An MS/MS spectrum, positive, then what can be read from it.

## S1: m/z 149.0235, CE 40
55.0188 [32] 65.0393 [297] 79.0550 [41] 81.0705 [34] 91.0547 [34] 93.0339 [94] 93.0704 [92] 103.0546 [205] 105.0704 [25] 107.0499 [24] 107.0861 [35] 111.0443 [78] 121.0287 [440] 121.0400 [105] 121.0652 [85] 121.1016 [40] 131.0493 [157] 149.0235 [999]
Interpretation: Composition C8H5O3+; not identified further. Possibly formed in the source. Retention time: 188 s.
Annotated peaks: 149.0235 = C8H5O3+ precursor | 121.0287 = C7H5O2+ (loss of CO) | 93.0339 = C6H5O+ (loss of C2O2) | 65.0393 = C5H5+ (loss of C3O3)

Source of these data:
Sample origin: Mus musculus
Mass spectrometer: ABI Sciex 5600 TripleTOF
Run details: treatment: ovariectomy plus saline injection; material: Feces; sample source: feces; chromatography: Reversed phase; ACQUITY UPLC BEH C18 (100 x 2.1mm,1.7um)
Study: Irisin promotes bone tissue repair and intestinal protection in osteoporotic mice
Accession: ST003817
